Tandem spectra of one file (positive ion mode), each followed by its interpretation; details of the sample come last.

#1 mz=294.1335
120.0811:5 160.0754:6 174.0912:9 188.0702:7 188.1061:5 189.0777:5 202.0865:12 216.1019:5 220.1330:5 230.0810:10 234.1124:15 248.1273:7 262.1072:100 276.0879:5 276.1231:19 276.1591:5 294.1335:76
Composition C15H20NO5+; not identified further. (p = 1.00). It comes off at 3.9 min.
Fragment ions: 294.1335 C15H20NO5+ precursor | 276.1231 C15H18NO4+ (loss of H2O) | 262.1072 C14H16NO4+ (loss of CH4O) | 234.1124 C13H16NO3+ (loss of C2H4O2) | 230.0810 C13H12NO3+ (loss of C2H8O2) | 220.1330 C13H18NO2+ (loss of C2H2O3) | 216.1019 C13H14NO2+ (loss of C2H6O3) | 202.0865 C12H12NO2+ (loss of C3H8O3) | 188.0702 C11H10NO2+ | 174.0912 C11H12NO+ | 160.0754 C10H10NO+ | 120.0811 C8H10N+

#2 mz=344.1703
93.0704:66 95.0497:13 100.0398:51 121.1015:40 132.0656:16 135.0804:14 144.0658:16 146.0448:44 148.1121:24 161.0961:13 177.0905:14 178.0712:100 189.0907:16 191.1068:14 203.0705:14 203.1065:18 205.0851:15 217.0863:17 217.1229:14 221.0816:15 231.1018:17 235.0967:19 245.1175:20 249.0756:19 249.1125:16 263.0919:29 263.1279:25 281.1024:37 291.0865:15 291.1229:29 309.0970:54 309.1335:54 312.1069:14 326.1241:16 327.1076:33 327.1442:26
Composition C16H26NO7+; not identified further. (p = 0.99). It comes off at 3.9 min.
Fragment ions: 327.1442 C16H23O7+ (loss of NH3) | 309.1335 C16H21O6+ (loss of H2O + NH3) | 291.1229 C16H19O5+ (loss of 2 H2O + NH3) | 281.1024 C14H17O6+ (loss of C2H9NO) | 263.1279 C15H19O4+ (loss of CH7NO3) | 263.0919 C14H15O5+ (loss of C2H11NO2) | 249.1125 C14H17O4+ (loss of C2H9NO3) | 249.0756 C13H13O5+ (loss of C3H13NO2) | 245.1175 C15H17O3+ (loss of CH9NO4) | 235.0967 C13H15O4+ | 231.1018 C14H15O3+ | 217.1229 C14H17O2+ | 217.0863 C13H13O3+ | 203.1065 C13H15O2+ | 191.1068 C12H15O2+ | 189.0907 C12H13O2+ | 178.0712 C6H12NO5+ | 161.0961 C11H13O+ | 135.0804 C9H11O+ | 121.1015 C9H13+ | 95.0497 C6H7O+ | 93.0704 C7H9+

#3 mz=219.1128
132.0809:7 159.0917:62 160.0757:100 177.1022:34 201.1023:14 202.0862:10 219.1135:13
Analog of C5:0 Serotonin (CCCCC(=O)NCCc1c[nH]c2ccc(O)cc12); mass difference -42.0470, -C3H6. Ion C12H15N2O2+, neutral C12H14N2O2. It comes off at 3.9 min.
Fragment ions: 219.1135 C12H15N2O2+ precursor | 202.0862 C12H12NO2+ (loss of NH3) | 201.1023 C12H13N2O+ (loss of H2O) | 177.1022 C10H13N2O+ (loss of C2H2O) | 160.0757 C10H10NO+ (loss of C2H5NO) | 159.0917 C10H11N2+ (loss of C2H4O2) | 132.0809 C9H10N+ (loss of C3H5NO2)

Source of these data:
Source given for the study: environmental samples
Acquired on: Q Exactive
Preparation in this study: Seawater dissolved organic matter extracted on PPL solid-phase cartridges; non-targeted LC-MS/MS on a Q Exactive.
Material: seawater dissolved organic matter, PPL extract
Extract: PPL solid-phase extraction
Setting: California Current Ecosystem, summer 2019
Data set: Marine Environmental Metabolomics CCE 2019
